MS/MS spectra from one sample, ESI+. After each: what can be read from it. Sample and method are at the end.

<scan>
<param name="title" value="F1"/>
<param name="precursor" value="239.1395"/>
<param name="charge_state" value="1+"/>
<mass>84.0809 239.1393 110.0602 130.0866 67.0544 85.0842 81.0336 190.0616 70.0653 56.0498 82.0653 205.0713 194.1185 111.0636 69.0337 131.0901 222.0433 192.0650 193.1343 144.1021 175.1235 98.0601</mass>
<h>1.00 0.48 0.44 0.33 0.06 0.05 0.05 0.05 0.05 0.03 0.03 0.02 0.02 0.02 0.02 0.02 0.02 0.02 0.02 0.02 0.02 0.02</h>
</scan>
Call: Likely formula C12H18N2O3 ([M+H]+, ion C12H19N2O3+). Confidence 0.92. Eluted at 871 s. Energy setting: 53.
Possible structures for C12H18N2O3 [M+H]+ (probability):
2-amino-6-(2-methyl-4-oxopyridin-1-yl)hexanoic acid, Cc1cc(=O)ccn1CCCCC(N)C(=O)O (0.08)
NC(CCCCNc1ccc(O)cc1)C(=O)O (in silico) (0.03)
not listed (0.89)
Annotated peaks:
m/z 239.1393 C12H19N2O3+ precursor
m/z 130.0866 C6H12NO2+
m/z 110.0602 C6H8NO+
m/z 84.0809 C5H10N+
m/z 81.0336 C5H5O+
m/z 70.0653 C4H8N+
m/z 67.0544 C5H7+

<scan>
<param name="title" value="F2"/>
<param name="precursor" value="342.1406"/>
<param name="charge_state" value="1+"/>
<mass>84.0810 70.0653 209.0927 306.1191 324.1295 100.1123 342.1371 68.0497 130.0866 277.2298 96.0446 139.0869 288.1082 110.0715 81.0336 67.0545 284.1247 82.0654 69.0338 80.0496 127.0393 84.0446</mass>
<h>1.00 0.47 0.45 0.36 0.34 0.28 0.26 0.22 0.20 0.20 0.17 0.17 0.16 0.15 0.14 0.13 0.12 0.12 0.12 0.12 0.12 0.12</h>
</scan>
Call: Likely formula C12H23NO10 ([M+H]+, ion C12H24NO10+). Confidence 0.93. Eluted at 875 s. Energy setting: 53.
Annotated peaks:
m/z 342.1371 C12H24NO10+ precursor
m/z 324.1295 C12H22NO9+ (loss of H2O)
m/z 306.1191 C12H20NO8+ (loss of 2 H2O)
m/z 288.1082 C12H18NO7+ (loss of 3 H2O)
m/z 130.0866 C6H12NO2+
m/z 127.0393 C6H7O3+
m/z 100.1123 C6H14N+
m/z 96.0446 C5H6NO+
m/z 84.0810 C5H10N+
m/z 84.0446 C4H6NO+
m/z 82.0654 C5H8N+
m/z 81.0336 C5H5O+
m/z 80.0496 C5H6N+
m/z 70.0653 C4H8N+
m/z 69.0338 C4H5O+
m/z 68.0497 C4H6N+
m/z 67.0545 C5H7+

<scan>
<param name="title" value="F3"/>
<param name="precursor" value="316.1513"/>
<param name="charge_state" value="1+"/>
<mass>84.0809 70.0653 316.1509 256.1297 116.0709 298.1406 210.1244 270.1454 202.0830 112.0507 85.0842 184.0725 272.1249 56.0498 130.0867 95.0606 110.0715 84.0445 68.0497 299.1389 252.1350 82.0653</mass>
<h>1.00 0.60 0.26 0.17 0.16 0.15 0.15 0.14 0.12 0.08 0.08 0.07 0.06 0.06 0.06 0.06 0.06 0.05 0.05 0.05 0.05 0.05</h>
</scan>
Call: Likely formula C13H21N3O6 ([M+H]+, ion C13H22N3O6+). Confidence 0.77. Eluted at 875 s. Energy setting: 53.
Possible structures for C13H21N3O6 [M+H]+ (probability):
Trofinetide, CC1(C(=O)NC(CCC(=O)O)C(=O)O)CCCN1C(=O)CN (0.32)
not listed (0.68)
Annotated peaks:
m/z 316.1509 C13H22N3O6+ precursor
m/z 298.1406 C13H20N3O5+ (loss of H2O)
m/z 272.1249 C11H18N3O5+ (loss of C2H4O)
m/z 270.1454 C12H20N3O4+ (loss of CH2O2)
m/z 256.1297 C11H18N3O4+ (loss of C2H4O2)
m/z 252.1350 C12H18N3O3+ (loss of CH2O2 + H2O)
m/z 210.1244 C10H16N3O2+
m/z 202.0830 C7H12N3O4+
m/z 184.0725 C7H10N3O3+
m/z 130.0867 C6H12NO2+
m/z 116.0709 C5H10NO2+
m/z 112.0507 C4H6N3O+
m/z 110.0715 C5H8N3+
m/z 95.0606 C5H7N2+
m/z 84.0809 C5H10N+
m/z 84.0445 C4H6NO+
m/z 82.0653 C5H8N+
m/z 70.0653 C4H8N+
m/z 68.0497 C4H6N+
m/z 56.0498 C3H6N+

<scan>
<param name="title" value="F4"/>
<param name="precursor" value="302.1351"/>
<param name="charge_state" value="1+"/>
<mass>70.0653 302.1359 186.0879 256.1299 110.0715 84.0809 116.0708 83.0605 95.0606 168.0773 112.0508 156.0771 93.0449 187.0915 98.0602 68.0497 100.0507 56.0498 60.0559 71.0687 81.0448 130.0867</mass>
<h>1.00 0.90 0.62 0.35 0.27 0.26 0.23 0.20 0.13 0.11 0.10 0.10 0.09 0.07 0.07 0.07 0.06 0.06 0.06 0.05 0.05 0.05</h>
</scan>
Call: Likely formula C12H19N3O6 ([M+H]+, ion C12H20N3O6+). Confidence 0.77. Eluted at 867 s. Energy setting: 53.
Possible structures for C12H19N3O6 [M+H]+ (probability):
Glypromate, NCC(=O)N1CCCC1C(=O)NC(CCC(=O)O)C(=O)O (0.19)
not listed (0.81)
Annotated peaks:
m/z 302.1359 C12H20N3O6+ precursor
m/z 256.1299 C11H18N3O4+ (loss of CH2O2)
m/z 186.0879 C7H12N3O3+
m/z 168.0773 C7H10N3O2+
m/z 156.0771 C6H10N3O2+
m/z 130.0867 C6H12NO2+
m/z 116.0708 C5H10NO2+
m/z 112.0508 C4H6N3O+
m/z 110.0715 C5H8N3+
m/z 100.0507 C3H6N3O+
m/z 98.0602 C5H8NO+
m/z 95.0606 C5H7N2+
m/z 93.0449 C5H5N2+
m/z 84.0809 C5H10N+
m/z 83.0605 C4H7N2+
m/z 81.0448 C4H5N2+
m/z 70.0653 C4H8N+
m/z 68.0497 C4H6N+
m/z 56.0498 C3H6N+

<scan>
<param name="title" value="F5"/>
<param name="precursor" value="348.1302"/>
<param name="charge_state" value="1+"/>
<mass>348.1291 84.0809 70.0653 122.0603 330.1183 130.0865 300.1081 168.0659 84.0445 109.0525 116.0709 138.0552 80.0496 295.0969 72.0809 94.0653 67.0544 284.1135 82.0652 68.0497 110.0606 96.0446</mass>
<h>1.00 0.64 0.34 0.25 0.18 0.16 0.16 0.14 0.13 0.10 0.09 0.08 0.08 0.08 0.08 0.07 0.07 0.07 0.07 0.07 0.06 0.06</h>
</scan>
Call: Tentative composition C14H22NO9+. Confidence 0.76. Eluted at 879 s. Energy setting: 53.
Annotated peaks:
m/z 348.1291 C14H22NO9+ precursor
m/z 330.1183 C14H20NO8+ (loss of H2O)
m/z 300.1081 C13H18NO7+ (loss of CH4O2)
m/z 284.1135 C13H18NO6+ (loss of CH2O2 + H2O)
m/z 168.0659 C8H10NO3+
m/z 138.0552 C7H8NO2+
m/z 130.0865 C6H12NO2+
m/z 122.0603 C7H8NO+
m/z 116.0709 C5H10NO2+
m/z 110.0606 C6H8NO+
m/z 109.0525 C6H7NO+•
m/z 96.0446 C5H6NO+
m/z 94.0653 C6H8N+
m/z 84.0809 C5H10N+
m/z 84.0445 C4H6NO+
m/z 82.0652 C5H8N+
m/z 80.0496 C5H6N+
m/z 72.0809 C4H10N+
m/z 70.0653 C4H8N+
m/z 68.0497 C4H6N+
m/z 67.0544 C5H7+

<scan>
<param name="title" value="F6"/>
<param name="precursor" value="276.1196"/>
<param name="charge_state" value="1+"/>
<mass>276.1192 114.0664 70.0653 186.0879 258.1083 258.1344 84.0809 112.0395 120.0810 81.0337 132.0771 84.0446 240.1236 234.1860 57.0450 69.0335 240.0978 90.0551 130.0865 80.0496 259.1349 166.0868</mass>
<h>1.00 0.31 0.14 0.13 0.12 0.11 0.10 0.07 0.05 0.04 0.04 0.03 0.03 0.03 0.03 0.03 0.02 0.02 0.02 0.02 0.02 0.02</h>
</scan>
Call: Tentative composition C10H18N3O6+. Confidence 0.76. Eluted at 874 s. Energy setting: 53.
Annotated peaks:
m/z 276.1192 C10H18N3O6+ precursor
m/z 258.1083 C10H16N3O5+ (loss of H2O)
m/z 240.0978 C10H14N3O4+ (loss of 2 H2O)
m/z 186.0879 C7H12N3O3+ (loss of C3H6O3)
m/z 166.0868 C9H12NO2+
m/z 132.0771 C4H10N3O2+
m/z 130.0865 C6H12NO2+
m/z 120.0810 C8H10N+
m/z 114.0664 C4H8N3O+
m/z 112.0395 C5H6NO2+
m/z 90.0551 C3H8NO2+
m/z 84.0809 C5H10N+
m/z 84.0446 C4H6NO+
m/z 81.0337 C5H5O+
m/z 80.0496 C5H6N+
m/z 70.0653 C4H8N+
m/z 69.0335 C4H5O+
m/z 57.0450 C2H5N2+

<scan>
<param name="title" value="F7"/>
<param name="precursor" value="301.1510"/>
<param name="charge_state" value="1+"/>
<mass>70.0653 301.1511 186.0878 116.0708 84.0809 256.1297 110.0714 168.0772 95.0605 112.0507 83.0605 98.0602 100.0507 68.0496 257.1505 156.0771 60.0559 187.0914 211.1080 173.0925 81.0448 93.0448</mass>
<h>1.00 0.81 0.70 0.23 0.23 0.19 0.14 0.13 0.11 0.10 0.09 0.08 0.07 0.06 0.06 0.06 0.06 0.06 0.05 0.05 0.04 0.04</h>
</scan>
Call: Likely formula C12H20N4O5 ([M+H]+, ion C12H21N4O5+). Likely class: Carboxylic acids and derivatives. Confidence 0.85. Eluted at 860 s. Energy setting: 53.
Possible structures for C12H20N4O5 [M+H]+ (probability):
NC(CCCN=C1NC(=O)C(CC=C(O)CO)N1)C(=O)O (in silico) (0.11)
not listed (0.89)
Annotated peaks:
m/z 301.1511 C12H21N4O5+ precursor
m/z 256.1297 C11H18N3O4+ (loss of CH3NO)
m/z 211.1080 C10H15N2O3+ (loss of C2H6N2O2)
m/z 186.0878 C7H12N3O3+
m/z 173.0925 C7H13N2O3+
m/z 168.0772 C7H10N3O2+
m/z 156.0771 C6H10N3O2+
m/z 116.0708 C5H10NO2+
m/z 112.0507 C4H6N3O+
m/z 110.0714 C5H8N3+
m/z 100.0507 C3H6N3O+
m/z 98.0602 C5H8NO+
m/z 95.0605 C5H7N2+
m/z 93.0448 C5H5N2+
m/z 84.0809 C5H10N+
m/z 83.0605 C4H7N2+
m/z 81.0448 C4H5N2+
m/z 70.0653 C4H8N+
m/z 68.0496 C4H6N+

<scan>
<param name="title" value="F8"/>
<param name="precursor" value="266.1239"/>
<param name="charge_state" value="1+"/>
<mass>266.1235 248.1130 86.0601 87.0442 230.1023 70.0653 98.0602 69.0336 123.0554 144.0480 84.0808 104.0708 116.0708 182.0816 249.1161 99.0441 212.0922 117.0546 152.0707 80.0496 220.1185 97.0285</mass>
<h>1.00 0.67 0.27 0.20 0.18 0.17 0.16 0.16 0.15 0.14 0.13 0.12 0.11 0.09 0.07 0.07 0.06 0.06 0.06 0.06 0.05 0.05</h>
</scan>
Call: Likely formula C10H19NO7 ([M+H]+, ion C10H20NO7+). Likely class: Carboxylic acids and derivatives. Confidence 0.94. Eluted at 860 s. Energy setting: 53.
Possible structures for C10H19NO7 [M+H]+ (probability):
1-[(3-carboxypropyl)amino]-1-deoxy-fructofuranose, O=C(O)CCCNCC1(O)OC(CO)C(O)C1O (0.15)
O=C(O)CCCNCC1(O)OCC(O)C(O)C1O (0.09)
O=C(O)CCCNC1C(O)OC(CO)C(O)C1O (0.06)
O=C(O)CCCNCC(=O)C(O)C(O)C(O)CO (0.04)
O=C(O)CCCNCC1OC(O)(CO)C(O)C1O (0.03)
not listed (0.63)
Annotated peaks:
m/z 266.1235 C10H20NO7+ precursor
m/z 248.1130 C10H18NO6+ (loss of H2O)
m/z 230.1023 C10H16NO5+ (loss of 2 H2O)
m/z 220.1185 C9H18NO5+ (loss of CH2O2)
m/z 212.0922 C10H14NO4+ (loss of 3 H2O)
m/z 182.0816 C9H12NO3+ (loss of CH8O4)
m/z 152.0707 C8H10NO2+
m/z 117.0546 C5H9O3+
m/z 116.0708 C5H10NO2+
m/z 104.0708 C4H10NO2+
m/z 99.0441 C5H7O2+
m/z 98.0602 C5H8NO+
m/z 97.0285 C5H5O2+
m/z 87.0442 C4H7O2+
m/z 86.0601 C4H8NO+
m/z 84.0808 C5H10N+
m/z 80.0496 C5H6N+
m/z 70.0653 C4H8N+
m/z 69.0336 C4H5O+

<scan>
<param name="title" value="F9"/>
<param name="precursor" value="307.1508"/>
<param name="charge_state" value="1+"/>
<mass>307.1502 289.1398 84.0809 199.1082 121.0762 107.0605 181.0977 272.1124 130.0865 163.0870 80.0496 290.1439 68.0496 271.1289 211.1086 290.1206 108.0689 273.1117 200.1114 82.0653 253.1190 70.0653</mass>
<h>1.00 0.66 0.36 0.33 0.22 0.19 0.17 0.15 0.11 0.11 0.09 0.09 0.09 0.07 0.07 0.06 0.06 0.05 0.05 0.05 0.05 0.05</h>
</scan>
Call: Likely formula C12H22N2O7 ([M+H]+, ion C12H23N2O7+). Confidence 0.83. Eluted at 864 s. Energy setting: 53.
Annotated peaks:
m/z 307.1502 C12H23N2O7+ precursor
m/z 289.1398 C12H21N2O6+ (loss of H2O)
m/z 272.1124 C12H18NO6+ (loss of H2O + NH3)
m/z 271.1289 C12H19N2O5+ (loss of 2 H2O)
m/z 253.1190 C12H17N2O4+ (loss of 3 H2O)
m/z 211.1086 C10H15N2O3+ (loss of C2H8O4)
m/z 199.1082 C9H15N2O3+
m/z 181.0977 C9H13N2O2+
m/z 163.0870 C9H11N2O+
m/z 130.0865 C6H12NO2+
m/z 121.0762 C7H9N2+
m/z 107.0605 C6H7N2+
m/z 84.0809 C5H10N+
m/z 82.0653 C5H8N+
m/z 80.0496 C5H6N+
m/z 70.0653 C4H8N+
m/z 68.0496 C4H6N+

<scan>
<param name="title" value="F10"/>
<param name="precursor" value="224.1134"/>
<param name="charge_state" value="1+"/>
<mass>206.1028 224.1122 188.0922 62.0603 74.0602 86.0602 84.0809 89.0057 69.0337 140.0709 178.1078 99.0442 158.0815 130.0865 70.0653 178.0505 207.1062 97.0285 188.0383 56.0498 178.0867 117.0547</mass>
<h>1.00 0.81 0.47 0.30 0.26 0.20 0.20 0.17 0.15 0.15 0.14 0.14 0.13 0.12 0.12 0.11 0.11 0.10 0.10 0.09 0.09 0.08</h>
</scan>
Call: Likely formula C8H17NO6 ([M+H]+, ion C8H18NO6+). Confidence 0.95. Eluted at 864 s. Energy setting: 53.
Possible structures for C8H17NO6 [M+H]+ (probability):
CC(NCC(O)C(O)C(O)CO)C(=O)O (0.20)
O=C(O)C(CC(O)C(O)CO)NCCO (in silico) (0.04)
CC(O)C(OC(CO)OCCN)C(=O)O (0.04)
not listed (0.72)
Annotated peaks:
m/z 224.1122 C8H18NO6+ precursor
m/z 206.1028 C8H16NO5+ (loss of H2O)
m/z 188.0922 C8H14NO4+ (loss of 2 H2O)
m/z 178.1078 C7H16NO4+ (loss of CH2O2)
m/z 158.0815 C7H12NO3+ (loss of CH6O3)
m/z 140.0709 C7H10NO2+ (loss of CH8O4)
m/z 130.0865 C6H12NO2+ (loss of C2H6O4)
m/z 117.0547 C5H9O3+
m/z 99.0442 C5H7O2+
m/z 97.0285 C5H5O2+
m/z 86.0602 C4H8NO+
m/z 84.0809 C5H10N+
m/z 74.0602 C3H8NO+
m/z 70.0653 C4H8N+
m/z 69.0337 C4H5O+
m/z 62.0603 C2H8NO+
m/z 56.0498 C3H6N+

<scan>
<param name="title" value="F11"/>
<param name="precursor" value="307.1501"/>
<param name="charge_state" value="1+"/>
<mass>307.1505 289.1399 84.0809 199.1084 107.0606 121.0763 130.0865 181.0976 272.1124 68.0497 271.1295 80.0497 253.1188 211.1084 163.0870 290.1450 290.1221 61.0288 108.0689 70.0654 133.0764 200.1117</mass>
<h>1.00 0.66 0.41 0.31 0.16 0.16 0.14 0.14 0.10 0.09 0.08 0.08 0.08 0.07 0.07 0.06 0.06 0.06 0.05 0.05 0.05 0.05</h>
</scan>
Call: Likely formula C12H22N2O7 ([M+H]+, ion C12H23N2O7+). Confidence 0.83. Eluted at 870 s. Energy setting: 53.
Annotated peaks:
m/z 307.1505 C12H23N2O7+ precursor
m/z 289.1399 C12H21N2O6+ (loss of H2O)
m/z 272.1124 C12H18NO6+ (loss of H2O + NH3)
m/z 271.1295 C12H19N2O5+ (loss of 2 H2O)
m/z 253.1188 C12H17N2O4+ (loss of 3 H2O)
m/z 211.1084 C10H15N2O3+ (loss of C2H8O4)
m/z 199.1084 C9H15N2O3+
m/z 181.0976 C9H13N2O2+
m/z 163.0870 C9H11N2O+
m/z 133.0764 C8H9N2+
m/z 130.0865 C6H12NO2+
m/z 121.0763 C7H9N2+
m/z 107.0606 C6H7N2+
m/z 84.0809 C5H10N+
m/z 80.0497 C5H6N+
m/z 70.0654 C4H8N+
m/z 68.0497 C4H6N+
m/z 61.0288 C2H5O2+

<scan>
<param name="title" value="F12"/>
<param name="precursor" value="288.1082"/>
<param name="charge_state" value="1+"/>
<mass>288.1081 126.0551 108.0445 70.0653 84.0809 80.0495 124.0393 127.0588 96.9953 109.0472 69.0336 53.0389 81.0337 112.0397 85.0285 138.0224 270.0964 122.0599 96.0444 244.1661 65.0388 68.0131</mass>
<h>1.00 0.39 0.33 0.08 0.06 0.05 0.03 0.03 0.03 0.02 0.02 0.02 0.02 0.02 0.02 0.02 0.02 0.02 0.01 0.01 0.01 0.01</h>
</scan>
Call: Likely formula C12H17NO7 ([M+H]+, ion C12H18NO7+). Confidence 0.93. Eluted at 860 s. Energy setting: 53.
Annotated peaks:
m/z 288.1081 C12H18NO7+ precursor
m/z 126.0551 C6H8NO2+
m/z 124.0393 C6H6NO2+
m/z 112.0397 C5H6NO2+
m/z 108.0445 C6H6NO+
m/z 85.0285 C4H5O2+
m/z 84.0809 C5H10N+
m/z 81.0337 C5H5O+
m/z 80.0495 C5H6N+
m/z 70.0653 C4H8N+
m/z 69.0336 C4H5O+
m/z 53.0389 C4H5+

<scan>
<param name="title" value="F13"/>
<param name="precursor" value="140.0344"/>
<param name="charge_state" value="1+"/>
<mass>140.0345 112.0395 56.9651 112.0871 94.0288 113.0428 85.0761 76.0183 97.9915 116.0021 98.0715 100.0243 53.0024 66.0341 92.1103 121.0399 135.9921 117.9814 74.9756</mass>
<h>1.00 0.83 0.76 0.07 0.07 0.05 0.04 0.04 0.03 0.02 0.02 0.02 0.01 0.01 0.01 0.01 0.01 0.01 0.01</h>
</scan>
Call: Likely formula C6H5NO3 ([M+H]+, ion C6H6NO3+). Likely class: Pyridines and derivatives. Confidence 0.99. Eluted at 859 s. Energy setting: 53.
Possible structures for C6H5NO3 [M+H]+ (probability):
5-Hydroxypicolinic acid, O=C(O)c1ccc(O)cn1 (0.41)
(5-hydroxy-2-pyridinyl) formate, O=COc1ccc(O)cn1 (0.05)
5-hydroxy-6-oxo-1H-pyridine-2-carbaldehyde, O=Cc1ccc(O)c(=O)[nH]1 (0.04)
not listed (0.50)
Annotated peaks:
m/z 140.0345 C6H6NO3+ precursor
m/z 112.0395 C5H6NO2+ (loss of CO)
m/z 94.0288 C5H4NO+ (loss of CH2O2)

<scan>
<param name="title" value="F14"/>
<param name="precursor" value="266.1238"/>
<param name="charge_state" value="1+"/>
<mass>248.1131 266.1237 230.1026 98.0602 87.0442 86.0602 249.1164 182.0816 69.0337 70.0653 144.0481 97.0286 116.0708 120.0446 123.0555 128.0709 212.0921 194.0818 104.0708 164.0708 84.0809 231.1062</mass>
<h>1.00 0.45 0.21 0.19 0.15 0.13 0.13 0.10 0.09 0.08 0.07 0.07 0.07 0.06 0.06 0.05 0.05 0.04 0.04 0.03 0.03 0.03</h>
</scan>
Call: Ion formula C10H20NO7+; adduct and structure open. Likely class: Carboxylic acids and derivatives. Confidence 1.00. Eluted at 874 s. Energy setting: 53.
Annotated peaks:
m/z 266.1237 C10H20NO7+ precursor
m/z 248.1131 C10H18NO6+ (loss of H2O)
m/z 230.1026 C10H16NO5+ (loss of 2 H2O)
m/z 212.0921 C10H14NO4+ (loss of 3 H2O)
m/z 194.0818 C10H12NO3+ (loss of H8O4)
m/z 182.0816 C9H12NO3+ (loss of CH8O4)
m/z 128.0709 C6H10NO2+
m/z 120.0446 C7H6NO+
m/z 116.0708 C5H10NO2+
m/z 104.0708 C4H10NO2+
m/z 98.0602 C5H8NO+
m/z 97.0286 C5H5O2+
m/z 87.0442 C4H7O2+
m/z 86.0602 C4H8NO+
m/z 70.0653 C4H8N+
m/z 69.0337 C4H5O+

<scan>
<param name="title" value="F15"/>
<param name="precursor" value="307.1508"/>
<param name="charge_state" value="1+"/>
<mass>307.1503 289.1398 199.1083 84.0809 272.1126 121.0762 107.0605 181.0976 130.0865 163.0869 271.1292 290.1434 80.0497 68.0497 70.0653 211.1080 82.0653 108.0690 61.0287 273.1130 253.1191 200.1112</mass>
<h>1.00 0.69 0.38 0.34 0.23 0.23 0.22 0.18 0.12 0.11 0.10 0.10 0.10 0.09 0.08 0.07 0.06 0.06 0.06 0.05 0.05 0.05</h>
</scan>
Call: Likely formula C12H22N2O7 ([M+H]+, ion C12H23N2O7+). Confidence 0.83. Eluted at 861 s. Energy setting: 53.
Annotated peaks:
m/z 307.1503 C12H23N2O7+ precursor
m/z 289.1398 C12H21N2O6+ (loss of H2O)
m/z 272.1126 C12H18NO6+ (loss of H2O + NH3)
m/z 271.1292 C12H19N2O5+ (loss of 2 H2O)
m/z 253.1191 C12H17N2O4+ (loss of 3 H2O)
m/z 211.1080 C10H15N2O3+ (loss of C2H8O4)
m/z 199.1083 C9H15N2O3+
m/z 181.0976 C9H13N2O2+
m/z 163.0869 C9H11N2O+
m/z 130.0865 C6H12NO2+
m/z 121.0762 C7H9N2+
m/z 107.0605 C6H7N2+
m/z 84.0809 C5H10N+
m/z 82.0653 C5H8N+
m/z 80.0497 C5H6N+
m/z 70.0653 C4H8N+
m/z 68.0497 C4H6N+
m/z 61.0287 C2H5O2+

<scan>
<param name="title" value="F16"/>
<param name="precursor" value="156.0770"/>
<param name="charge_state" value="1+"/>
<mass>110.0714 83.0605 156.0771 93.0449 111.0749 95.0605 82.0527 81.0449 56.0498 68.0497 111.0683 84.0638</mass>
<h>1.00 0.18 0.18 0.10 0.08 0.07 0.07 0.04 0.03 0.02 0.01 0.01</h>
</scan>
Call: [M+H]+ of histidine (C6H9N3O2); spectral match. NC(Cc1cnc[nH]1)C(=O)O A positional isomer or stereoisomer could give the same spectrum. (Organic acids and derivatives / Carboxylic acids and derivatives). Eluted at 874 s. Energy setting: 53.
Annotated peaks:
m/z 156.0771 C6H10N3O2+ precursor
m/z 110.0714 C5H8N3+ histidine immonium
m/z 95.0605 C5H7N2+ (loss of CH3NO2)
m/z 93.0449 C5H5N2+ (loss of CH5NO2)
m/z 83.0605 C4H7N2+ (*Cc1cnc[nH]1)
m/z 81.0449 C4H5N2+ (*Cc1cnc[nH]1)
m/z 68.0497 C4H6N+ (loss of C2H4N2O2)
m/z 56.0498 C3H6N+

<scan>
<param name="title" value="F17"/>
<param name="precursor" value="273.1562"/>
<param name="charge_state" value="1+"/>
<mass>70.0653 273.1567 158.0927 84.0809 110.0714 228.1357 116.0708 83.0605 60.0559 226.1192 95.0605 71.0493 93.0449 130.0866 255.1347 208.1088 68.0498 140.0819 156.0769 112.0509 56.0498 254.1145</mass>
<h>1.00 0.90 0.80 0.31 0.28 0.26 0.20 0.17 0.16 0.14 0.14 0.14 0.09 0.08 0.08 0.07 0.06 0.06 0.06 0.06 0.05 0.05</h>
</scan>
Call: Likely formula C11H20N4O4 ([M+H]+, ion C11H21N4O4+). Likely class: Carboxylic acids and derivatives. Confidence 0.85. Eluted at 878 s. Energy setting: 53.
Annotated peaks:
m/z 273.1567 C11H21N4O4+ precursor
m/z 226.1192 C10H16N3O3+ (loss of CH5NO)
m/z 208.1088 C10H14N3O2+ (loss of CH7NO2)
m/z 158.0927 C6H12N3O2+
m/z 156.0769 C6H10N3O2+
m/z 140.0819 C6H10N3O+
m/z 130.0866 C6H12NO2+
m/z 116.0708 C5H10NO2+
m/z 112.0509 C4H6N3O+
m/z 110.0714 C5H8N3+
m/z 95.0605 C5H7N2+
m/z 93.0449 C5H5N2+
m/z 84.0809 C5H10N+
m/z 83.0605 C4H7N2+
m/z 71.0493 C4H7O+
m/z 70.0653 C4H8N+
m/z 68.0498 C4H6N+
m/z 56.0498 C3H6N+

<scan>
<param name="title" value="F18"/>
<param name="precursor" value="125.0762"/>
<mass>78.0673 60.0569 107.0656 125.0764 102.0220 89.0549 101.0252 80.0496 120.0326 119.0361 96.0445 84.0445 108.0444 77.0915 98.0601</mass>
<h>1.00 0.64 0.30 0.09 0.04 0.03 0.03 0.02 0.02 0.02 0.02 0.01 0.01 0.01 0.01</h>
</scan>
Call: Unassigned. Eluted at 863 s. Energy setting: 53.

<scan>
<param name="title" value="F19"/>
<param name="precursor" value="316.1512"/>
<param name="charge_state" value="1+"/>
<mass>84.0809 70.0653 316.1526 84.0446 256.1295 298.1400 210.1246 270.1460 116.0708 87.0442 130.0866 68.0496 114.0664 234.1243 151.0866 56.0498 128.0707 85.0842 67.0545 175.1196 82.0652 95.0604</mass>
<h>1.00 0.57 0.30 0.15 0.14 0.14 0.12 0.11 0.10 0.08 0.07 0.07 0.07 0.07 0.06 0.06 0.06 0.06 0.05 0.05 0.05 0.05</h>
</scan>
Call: Likely formula C13H21N3O6 ([M+H]+, ion C13H22N3O6+). Confidence 0.77. Eluted at 865 s. Energy setting: 53.
Possible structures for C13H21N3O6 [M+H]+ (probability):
Trofinetide, CC1(C(=O)NC(CCC(=O)O)C(=O)O)CCCN1C(=O)CN (0.32)
not listed (0.68)
Annotated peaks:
m/z 316.1526 C13H22N3O6+ precursor
m/z 298.1400 C13H20N3O5+ (loss of H2O)
m/z 270.1460 C12H20N3O4+ (loss of CH2O2)
m/z 256.1295 C11H18N3O4+ (loss of C2H4O2)
m/z 234.1243 C12H16N3O2+ (loss of CH6O4)
m/z 210.1246 C10H16N3O2+
m/z 151.0866 C8H11N2O+
m/z 130.0866 C6H12NO2+
m/z 128.0707 C6H10NO2+
m/z 116.0708 C5H10NO2+
m/z 114.0664 C4H8N3O+
m/z 95.0604 C5H7N2+
m/z 87.0442 C4H7O2+
m/z 84.0809 C5H10N+
m/z 84.0446 C4H6NO+
m/z 82.0652 C5H8N+
m/z 70.0653 C4H8N+
m/z 68.0496 C4H6N+
m/z 67.0545 C5H7+
m/z 56.0498 C3H6N+

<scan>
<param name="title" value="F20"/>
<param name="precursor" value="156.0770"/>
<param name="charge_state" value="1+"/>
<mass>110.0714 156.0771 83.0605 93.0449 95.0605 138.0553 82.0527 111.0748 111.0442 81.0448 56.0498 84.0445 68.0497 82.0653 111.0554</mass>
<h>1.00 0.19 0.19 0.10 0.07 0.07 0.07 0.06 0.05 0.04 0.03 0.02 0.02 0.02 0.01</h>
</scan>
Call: Neutral formula C6H9N3O2 ([M+H]+); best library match histidine, SMILES n1c[nH]c(CC(N)C(=O)O)c1. Stereochemistry is not determined. Class: Organic acids and derivatives > Carboxylic acids and derivatives. Eluted at 859 s. Energy setting: 53.
Annotated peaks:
m/z 156.0771 C6H10N3O2+ precursor
m/z 111.0554 C5H7N2O+ (loss of CH3NO)
m/z 110.0714 C5H8N3+ histidine immonium
m/z 95.0605 C5H7N2+ (loss of CH3NO2)
m/z 93.0449 C5H5N2+ (loss of CH5NO2)
m/z 83.0605 C4H7N2+ (*Cc1cnc[nH]1)
m/z 81.0448 C4H5N2+ (*Cc1cnc[nH]1)
m/z 68.0497 C4H6N+ (loss of C2H4N2O2)
m/z 56.0498 C3H6N+

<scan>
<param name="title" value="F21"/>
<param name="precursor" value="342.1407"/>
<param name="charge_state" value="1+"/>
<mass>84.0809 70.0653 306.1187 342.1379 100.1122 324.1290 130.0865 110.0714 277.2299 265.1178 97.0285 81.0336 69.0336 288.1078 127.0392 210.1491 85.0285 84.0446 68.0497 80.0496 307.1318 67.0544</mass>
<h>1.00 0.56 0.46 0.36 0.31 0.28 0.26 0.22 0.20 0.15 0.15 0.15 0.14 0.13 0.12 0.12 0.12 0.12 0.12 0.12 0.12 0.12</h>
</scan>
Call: Likely formula C12H23NO10 ([M+H]+, ion C12H24NO10+). Confidence 0.93. Eluted at 861 s. Energy setting: 53.
Annotated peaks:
m/z 342.1379 C12H24NO10+ precursor
m/z 324.1290 C12H22NO9+ (loss of H2O)
m/z 306.1187 C12H20NO8+ (loss of 2 H2O)
m/z 288.1078 C12H18NO7+ (loss of 3 H2O)
m/z 130.0865 C6H12NO2+
m/z 127.0392 C6H7O3+
m/z 100.1122 C6H14N+
m/z 97.0285 C5H5O2+
m/z 85.0285 C4H5O2+
m/z 84.0809 C5H10N+
m/z 84.0446 C4H6NO+
m/z 81.0336 C5H5O+
m/z 80.0496 C5H6N+
m/z 70.0653 C4H8N+
m/z 69.0336 C4H5O+
m/z 68.0497 C4H6N+
m/z 67.0544 C5H7+

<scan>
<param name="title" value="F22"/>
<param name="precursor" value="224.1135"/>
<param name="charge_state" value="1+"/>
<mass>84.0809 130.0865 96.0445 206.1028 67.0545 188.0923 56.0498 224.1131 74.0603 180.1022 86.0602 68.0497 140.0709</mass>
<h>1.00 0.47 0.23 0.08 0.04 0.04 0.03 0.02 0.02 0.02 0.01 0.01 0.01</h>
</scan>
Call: Likely formula C8H17NO6 ([M+H]+, ion C8H18NO6+). Confidence 0.95. Eluted at 878 s. Energy setting: 53.
Possible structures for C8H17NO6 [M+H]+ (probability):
O=CC(NCCO)C(O)C(O)C(O)CO (in silico) (0.05)
OCCN1C(O)C(O)C(O)C(O)C1CO (0.04)
N-(1,3,4,5,6-pentahydroxyhexan-2-yl)acetamide, CC(=O)NC(CO)C(O)C(O)C(O)CO (0.03)
not listed (0.88)
Annotated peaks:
m/z 224.1131 C8H18NO6+ precursor
m/z 206.1028 C8H16NO5+ (loss of H2O)
m/z 130.0865 C6H12NO2+ (loss of C2H6O4)
m/z 96.0445 C5H6NO+
m/z 84.0809 C5H10N+
m/z 67.0545 C5H7+

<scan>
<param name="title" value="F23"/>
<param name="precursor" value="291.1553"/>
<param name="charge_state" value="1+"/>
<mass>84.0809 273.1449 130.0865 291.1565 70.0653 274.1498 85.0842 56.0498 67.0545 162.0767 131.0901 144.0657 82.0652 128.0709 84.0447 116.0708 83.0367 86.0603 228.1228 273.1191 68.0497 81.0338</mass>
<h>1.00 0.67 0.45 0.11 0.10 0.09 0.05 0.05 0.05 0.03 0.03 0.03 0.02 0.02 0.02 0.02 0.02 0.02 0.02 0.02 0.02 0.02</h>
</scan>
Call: Ion formula C12H23N2O6+; adduct and structure open. Likely class: Carboxylic acids and derivatives. Confidence 0.99. Eluted at 863 s. Energy setting: 53.
Annotated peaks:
m/z 291.1565 C12H23N2O6+ precursor
m/z 273.1449 C12H21N2O5+ (loss of H2O)
m/z 130.0865 C6H12NO2+
m/z 84.0809 C5H10N+
m/z 70.0653 C4H8N+
m/z 67.0545 C5H7+
m/z 56.0498 C3H6N+

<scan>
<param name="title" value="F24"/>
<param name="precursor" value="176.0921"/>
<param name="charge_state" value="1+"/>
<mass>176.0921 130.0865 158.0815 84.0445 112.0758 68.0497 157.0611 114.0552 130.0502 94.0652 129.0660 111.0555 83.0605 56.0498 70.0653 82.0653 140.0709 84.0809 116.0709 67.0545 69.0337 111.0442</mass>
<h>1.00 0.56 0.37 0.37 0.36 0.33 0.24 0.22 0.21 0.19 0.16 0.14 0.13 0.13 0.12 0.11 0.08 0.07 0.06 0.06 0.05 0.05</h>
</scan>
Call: Likely formula C7H13NO4 ([M+H]+, ion C7H14NO4+). Likely class: Carboxylic acids and derivatives. Confidence 0.98. Eluted at 862 s. Energy setting: 53.
Annotated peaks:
m/z 176.0921 C7H14NO4+ precursor
m/z 158.0815 C7H12NO3+ (loss of H2O)
m/z 140.0709 C7H10NO2+ (loss of 2 H2O)
m/z 130.0865 C6H12NO2+ (loss of CH2O2)
m/z 130.0502 C5H8NO3+ (loss of C2H6O)
m/z 116.0709 C5H10NO2+ (loss of C2H4O2)
m/z 114.0552 C5H8NO2+ (loss of C2H6O2)
m/z 112.0758 C6H10NO+ (loss of CH2O2 + H2O)
m/z 111.0442 C6H7O2+ (loss of CH7NO2)
m/z 94.0652 C6H8N+ (loss of CH6O4)
m/z 84.0809 C5H10N+ (loss of C2H4O4)
m/z 84.0445 C4H6NO+ (loss of C3H8O3)
m/z 82.0653 C5H8N+ (loss of C2H6O4)
m/z 70.0653 C4H8N+
m/z 69.0337 C4H5O+
m/z 68.0497 C4H6N+
m/z 67.0545 C5H7+
m/z 56.0498 C3H6N+

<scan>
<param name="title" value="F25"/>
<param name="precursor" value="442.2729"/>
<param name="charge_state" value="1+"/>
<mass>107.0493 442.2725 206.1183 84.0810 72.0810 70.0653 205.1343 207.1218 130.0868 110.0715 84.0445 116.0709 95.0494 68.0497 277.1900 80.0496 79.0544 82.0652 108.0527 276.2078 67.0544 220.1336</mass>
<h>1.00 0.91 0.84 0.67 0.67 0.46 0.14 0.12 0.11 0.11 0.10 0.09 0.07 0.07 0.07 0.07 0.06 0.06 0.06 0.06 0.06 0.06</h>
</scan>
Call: Likely formula C25H35N3O4 ([M+H]+, ion C25H36N3O4+). Likely class: Phenols. Confidence 0.92. Eluted at 872 s. Energy setting: 53.
Possible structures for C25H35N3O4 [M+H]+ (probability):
NCCCCN(CCCNC(=O)CCc1ccc(O)cc1)C(=O)CCc1ccc(O)cc1 (in silico) (0.17)
O=C(CCc1ccc(O)cc1)NCCCCNCCCNC(=O)CCc1ccc(O)cc1 (in silico) (0.03)
not listed (0.80)
Annotated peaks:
m/z 442.2725 C25H36N3O4+ precursor
m/z 276.2078 C16H26N3O+
m/z 220.1336 C13H18NO2+
m/z 206.1183 C12H16NO2+
m/z 205.1343 C12H17N2O+
m/z 130.0868 C6H12NO2+
m/z 116.0709 C5H10NO2+
m/z 110.0715 C5H8N3+
m/z 107.0493 C7H7O+
m/z 95.0494 C6H7O+
m/z 84.0810 C5H10N+
m/z 84.0445 C4H6NO+
m/z 82.0652 C5H8N+
m/z 80.0496 C5H6N+
m/z 79.0544 C6H7+
m/z 72.0810 C4H10N+
m/z 70.0653 C4H8N+
m/z 68.0497 C4H6N+
m/z 67.0544 C5H7+

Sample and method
Species named by the depositors: Mus musculus
MS platform: Thermo Q Exactive Orbitrap
This injection: material: Feces; chromatography: HILIC; Merck SeQuant ZIC-pHILIC (150 x 2.1mm,5um)
Dataset: Human to mouse microbiota transfer model demonstrates disease-modifying effects of the short-chain fatty acid biotherapy modified microbiota
Accession: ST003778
